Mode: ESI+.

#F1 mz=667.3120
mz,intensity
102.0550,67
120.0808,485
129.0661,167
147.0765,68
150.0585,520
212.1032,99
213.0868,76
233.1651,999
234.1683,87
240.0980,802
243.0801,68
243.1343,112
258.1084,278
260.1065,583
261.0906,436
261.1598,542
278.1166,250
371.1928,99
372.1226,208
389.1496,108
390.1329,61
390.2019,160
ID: Ion C30H47N6O9S+, likely [M+H]+ of C30H46N6O9S; structure open. Likely class: Carboxylic acids and derivatives. Estimated probability 1.00. Observed at 2.9 min.

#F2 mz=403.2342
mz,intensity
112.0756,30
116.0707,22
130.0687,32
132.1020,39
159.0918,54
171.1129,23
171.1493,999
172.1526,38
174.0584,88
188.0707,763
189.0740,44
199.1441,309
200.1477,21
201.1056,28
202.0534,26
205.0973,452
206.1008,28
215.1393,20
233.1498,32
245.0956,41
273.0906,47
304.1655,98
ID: Level 3: related to the [M+H]+ ion of Val-trp, CC(C)C(N)C(=O)NC(Cc1c[nH]c2ccccc12)C(=O)O, with +C5H9NO (+99.0684 Da). That gives C21H30N4O4 ([M+H]+). The formula is firmer than the structure. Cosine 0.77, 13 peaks. Observed at 2.9 min.

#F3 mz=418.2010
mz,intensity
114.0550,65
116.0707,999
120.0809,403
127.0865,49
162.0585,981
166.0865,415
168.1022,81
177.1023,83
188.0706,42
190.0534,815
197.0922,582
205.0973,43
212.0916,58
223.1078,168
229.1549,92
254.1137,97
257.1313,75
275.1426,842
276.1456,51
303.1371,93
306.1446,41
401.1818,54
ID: Ion C18H32N3O6S+, likely [M+H]+ of C18H31N3O6S; structure open. Estimated probability 0.97. Observed at 3.0 min.

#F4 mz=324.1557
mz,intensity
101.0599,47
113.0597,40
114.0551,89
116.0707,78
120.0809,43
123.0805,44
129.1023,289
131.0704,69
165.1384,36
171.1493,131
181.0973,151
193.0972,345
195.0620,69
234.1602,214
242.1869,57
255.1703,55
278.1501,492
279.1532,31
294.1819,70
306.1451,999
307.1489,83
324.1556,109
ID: Assigned ions: 306.1451 C15H20N3O4+, 278.1501 C14H20N3O3+, 234.1602 C13H20N3O+, 193.0972 C10H13N2O2+, 181.0973 C9H13N2O2+, 129.1023 C6H13N2O+. Ion C15H22N3O5+, likely [M+H]+ of C15H21N3O5; structure open. Estimated probability 0.83. Observed at 3.0 min.

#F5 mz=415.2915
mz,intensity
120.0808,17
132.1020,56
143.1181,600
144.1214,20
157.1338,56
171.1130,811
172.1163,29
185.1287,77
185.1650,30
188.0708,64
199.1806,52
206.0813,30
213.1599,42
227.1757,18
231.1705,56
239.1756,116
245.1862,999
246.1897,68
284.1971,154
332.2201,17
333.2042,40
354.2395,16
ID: Ion C20H39N4O5+, likely [M+H]+ of C20H38N4O5; structure open. Estimated probability 0.99. Observed at 3.0 min.

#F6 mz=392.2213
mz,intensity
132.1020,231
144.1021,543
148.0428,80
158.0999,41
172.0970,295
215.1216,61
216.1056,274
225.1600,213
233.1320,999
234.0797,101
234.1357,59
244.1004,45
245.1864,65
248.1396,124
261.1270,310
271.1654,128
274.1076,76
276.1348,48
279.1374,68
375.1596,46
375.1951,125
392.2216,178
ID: Peaks explained: 261.1270 C11H21N2O3S+, 233.1320 C10H21N2O2S+, 144.1021 C7H14NO2+. Ion C17H34N3O5S+, likely [M+H]+ of C17H33N3O5S; structure open. Estimated probability 0.97. Observed at 3.0 min.

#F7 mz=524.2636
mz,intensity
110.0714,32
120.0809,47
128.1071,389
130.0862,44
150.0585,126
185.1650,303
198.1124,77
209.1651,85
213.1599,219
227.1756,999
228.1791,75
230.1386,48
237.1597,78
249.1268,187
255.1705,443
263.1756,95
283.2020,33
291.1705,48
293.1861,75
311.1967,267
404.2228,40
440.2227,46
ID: Unknown. Observed at 3.0 min.

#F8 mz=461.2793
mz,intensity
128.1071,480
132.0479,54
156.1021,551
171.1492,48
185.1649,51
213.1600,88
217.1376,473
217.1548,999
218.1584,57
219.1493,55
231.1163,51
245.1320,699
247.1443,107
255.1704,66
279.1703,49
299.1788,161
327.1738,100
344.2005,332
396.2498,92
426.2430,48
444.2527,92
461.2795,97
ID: Ion C21H41N4O5S+, likely [M+H]+ of C21H40N4O5S; structure open. Estimated probability 0.96. Observed at 3.1 min.

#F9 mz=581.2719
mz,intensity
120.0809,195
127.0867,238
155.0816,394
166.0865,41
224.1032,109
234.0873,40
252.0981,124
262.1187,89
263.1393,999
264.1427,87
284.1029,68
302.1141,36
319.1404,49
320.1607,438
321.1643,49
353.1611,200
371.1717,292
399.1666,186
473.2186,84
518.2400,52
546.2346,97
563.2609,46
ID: Fragments: 371.1717 C19H23N4O4+, 320.1607 C16H22N3O4+, 263.1393 C14H19N2O3+, 155.0816 C7H11N2O2+. Ion C29H37N6O7+, likely [M+H]+ of C29H36N6O7; structure open. Likely class: Polypeptides. Estimated probability 0.99. Observed at 3.1 min.
Candidates for C29H36N6O7 [M+H]+, with the chance of each: NC(=O)CC(NC(=O)C(N)Cc1ccccc1)C(=O)NCC(=O)N1CCCC1C(=O)NC(Cc1ccccc1)C(=O)O (in silico): 10%; something else: 90%

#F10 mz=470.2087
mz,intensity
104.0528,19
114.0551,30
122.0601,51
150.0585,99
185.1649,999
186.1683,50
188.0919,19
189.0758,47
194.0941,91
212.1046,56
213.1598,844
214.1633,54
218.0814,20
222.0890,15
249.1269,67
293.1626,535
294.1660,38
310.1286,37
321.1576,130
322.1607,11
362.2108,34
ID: No annotation. Observed at 3.1 min.

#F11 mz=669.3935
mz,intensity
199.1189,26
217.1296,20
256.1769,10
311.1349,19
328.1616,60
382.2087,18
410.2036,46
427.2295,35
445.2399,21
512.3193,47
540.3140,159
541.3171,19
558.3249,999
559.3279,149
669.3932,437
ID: No annotation. Observed at 3.2 min.

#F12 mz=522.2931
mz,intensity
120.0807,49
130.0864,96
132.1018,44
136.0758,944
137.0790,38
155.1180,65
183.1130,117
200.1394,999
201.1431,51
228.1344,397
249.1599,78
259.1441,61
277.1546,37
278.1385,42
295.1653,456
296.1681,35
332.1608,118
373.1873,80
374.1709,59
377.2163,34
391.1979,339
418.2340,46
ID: Assigned ions: 295.1653 C15H23N2O4+, 200.1394 C9H18N3O2+, 136.0758 C8H10NO+. Ion C25H40N5O7+, likely [M+H]+ of C25H39N5O7; structure open. Likely class: Polypeptides. Estimated probability 0.99. Observed at 3.2 min.
Candidates for C25H39N5O7 [M+H]+, with the chance of each: CCC(C)C(NC(=O)C(Cc1ccc(O)cc1)NC(=O)C(NC(=O)C(N)CC(N)=O)C(C)CC)C(=O)O (in silico): 5%; CCC(C)C(NC(=O)C(N)CC(N)=O)C(=O)NC(Cc1ccc(O)cc1)C(=O)NC(CC(C)C)C(=O)O (in silico): 3%; CCC(C)C(NC(=O)C(Cc1ccc(O)cc1)NC(=O)C(CC(C)C)NC(=O)C(N)CC(N)=O)C(=O)O (in silico): 3%; something else: 89%

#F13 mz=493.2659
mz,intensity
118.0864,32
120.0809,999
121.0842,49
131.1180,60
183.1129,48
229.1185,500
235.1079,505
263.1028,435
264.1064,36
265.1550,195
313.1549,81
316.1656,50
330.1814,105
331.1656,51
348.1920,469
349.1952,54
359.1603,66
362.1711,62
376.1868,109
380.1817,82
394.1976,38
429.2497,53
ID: Ion C24H37N4O7+, likely [M+H]+ of C24H36N4O7; structure open. Likely class: Polypeptides. Estimated probability 1.00. Observed at 3.2 min.

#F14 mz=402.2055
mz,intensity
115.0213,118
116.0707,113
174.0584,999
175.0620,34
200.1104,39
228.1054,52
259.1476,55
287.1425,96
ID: Ion C18H32N3O5S+, likely [M+H]+ of C18H31N3O5S; structure open. Likely class: Carboxylic acids and derivatives. Estimated probability 0.97. Observed at 3.2 min.

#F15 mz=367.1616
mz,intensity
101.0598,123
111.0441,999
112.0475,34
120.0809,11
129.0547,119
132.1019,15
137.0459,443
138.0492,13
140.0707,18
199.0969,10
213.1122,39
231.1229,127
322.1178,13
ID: Fragments: 231.1229 C11H19O5+, 137.0459 C5H5N4O+, 129.0547 C6H9O3+, 111.0441 C6H7O2+, 101.0598 C5H9O2+. Ion C16H23N4O6+, likely [M+H]+ of C16H22N4O6; structure open. Likely class: Purine nucleosides. Estimated probability 0.95. Observed at 3.2 min.

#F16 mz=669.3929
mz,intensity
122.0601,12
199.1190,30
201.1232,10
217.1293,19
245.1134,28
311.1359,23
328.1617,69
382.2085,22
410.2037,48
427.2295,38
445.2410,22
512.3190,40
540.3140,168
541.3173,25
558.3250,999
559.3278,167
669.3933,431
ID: Unassigned. Observed at 3.3 min.

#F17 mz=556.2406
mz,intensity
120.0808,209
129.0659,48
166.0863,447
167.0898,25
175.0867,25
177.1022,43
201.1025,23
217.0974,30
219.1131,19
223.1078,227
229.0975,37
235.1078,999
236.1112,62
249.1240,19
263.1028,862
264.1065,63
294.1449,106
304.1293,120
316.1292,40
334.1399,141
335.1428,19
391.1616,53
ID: Assigned ions: 263.1028 C13H15N2O4+, 235.1078 C12H15N2O3+, 166.0863 C9H12NO2+. Ion C27H34N5O8+, likely [M+H]+ of C27H33N5O8; structure open. Likely class: Polypeptides. Estimated probability 1.00. Observed at 3.3 min.

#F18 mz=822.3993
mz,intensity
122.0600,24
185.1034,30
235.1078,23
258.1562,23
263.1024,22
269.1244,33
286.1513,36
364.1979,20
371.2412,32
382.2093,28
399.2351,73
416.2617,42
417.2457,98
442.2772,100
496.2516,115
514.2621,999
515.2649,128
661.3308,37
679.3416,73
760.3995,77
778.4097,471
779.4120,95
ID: No annotation. Observed at 3.4 min.

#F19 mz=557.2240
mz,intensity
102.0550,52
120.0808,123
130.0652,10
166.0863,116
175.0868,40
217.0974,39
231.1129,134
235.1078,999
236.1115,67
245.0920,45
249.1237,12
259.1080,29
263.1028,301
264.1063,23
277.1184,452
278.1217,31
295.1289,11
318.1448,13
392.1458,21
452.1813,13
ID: Fragments: 277.1184 C14H17N2O4+, 263.1028 C13H15N2O4+, 235.1078 C12H15N2O3+. The ion is C27H33N4O9+. Likely class: Polypeptides. Estimated probability 1.00. Observed at 3.4 min.

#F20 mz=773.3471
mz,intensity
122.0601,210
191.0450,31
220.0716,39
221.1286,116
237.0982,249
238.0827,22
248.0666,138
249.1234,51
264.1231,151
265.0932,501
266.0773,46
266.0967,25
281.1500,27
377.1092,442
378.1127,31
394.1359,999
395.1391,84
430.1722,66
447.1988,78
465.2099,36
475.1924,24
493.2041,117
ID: No confident match or formula. Observed at 3.5 min.

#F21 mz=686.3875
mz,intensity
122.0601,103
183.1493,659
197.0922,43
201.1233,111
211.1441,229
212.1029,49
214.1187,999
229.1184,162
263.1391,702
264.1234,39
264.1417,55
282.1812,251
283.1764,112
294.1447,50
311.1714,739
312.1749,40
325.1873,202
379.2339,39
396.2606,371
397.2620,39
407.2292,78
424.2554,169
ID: Ion C34H52N7O8+, likely [M+H]+ of C34H51N7O8; structure open. Estimated probability 0.98. Observed at 3.5 min.

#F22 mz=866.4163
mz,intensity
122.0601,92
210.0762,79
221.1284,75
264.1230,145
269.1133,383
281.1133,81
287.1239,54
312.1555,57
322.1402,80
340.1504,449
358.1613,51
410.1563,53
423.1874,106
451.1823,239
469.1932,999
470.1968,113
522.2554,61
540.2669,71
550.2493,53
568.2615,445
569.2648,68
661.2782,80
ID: No annotation. Observed at 3.5 min.

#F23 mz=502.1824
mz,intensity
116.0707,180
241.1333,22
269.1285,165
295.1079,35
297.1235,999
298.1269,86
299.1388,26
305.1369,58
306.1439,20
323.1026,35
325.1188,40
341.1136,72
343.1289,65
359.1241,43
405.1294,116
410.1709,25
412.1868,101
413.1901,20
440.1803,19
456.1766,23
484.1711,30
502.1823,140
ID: Main product ions: 297.1235 C17H17N2O3+, 116.0707 C5H10NO2+. Ion C24H28N3O9+, likely [M+H]+ of C24H27N3O9; structure open. Likely class: Carboxylic acids and derivatives. Estimated probability 0.98. Observed at 3.6 min.

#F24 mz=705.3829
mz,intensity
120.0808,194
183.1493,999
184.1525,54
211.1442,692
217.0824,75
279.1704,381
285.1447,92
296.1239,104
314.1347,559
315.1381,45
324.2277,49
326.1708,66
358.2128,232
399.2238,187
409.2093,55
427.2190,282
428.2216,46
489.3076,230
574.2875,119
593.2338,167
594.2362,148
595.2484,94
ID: Assigned ions: 211.1442 C11H19N2O2+, 183.1493 C10H19N2O+. Ion C34H53N6O10+, likely [M+H]+ of C34H52N6O10; structure open. Estimated probability 1.00. Observed at 3.7 min.

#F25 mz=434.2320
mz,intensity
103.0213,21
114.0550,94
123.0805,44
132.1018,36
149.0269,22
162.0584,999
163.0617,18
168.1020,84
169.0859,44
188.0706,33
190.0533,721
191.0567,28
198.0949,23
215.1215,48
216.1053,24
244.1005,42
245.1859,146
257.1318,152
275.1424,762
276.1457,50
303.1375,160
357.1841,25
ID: Ion C19H36N3O6S+, likely [M+H]+ of C19H35N3O6S; structure open. Estimated probability 0.99. Observed at 3.8 min.

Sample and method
Organism: Streptomyces sp. BK042
Instrument: Q Exactive
Study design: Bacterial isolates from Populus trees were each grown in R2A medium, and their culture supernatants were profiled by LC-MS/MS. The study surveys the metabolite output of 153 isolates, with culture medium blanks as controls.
Strain: Streptomyces sp. BK042
Method: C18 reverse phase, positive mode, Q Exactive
Medium: R2A
Material: culture supernatant
Extract: methanol-water (1:1)
Dataset: Populus trees 153 microbial isolates
Accession: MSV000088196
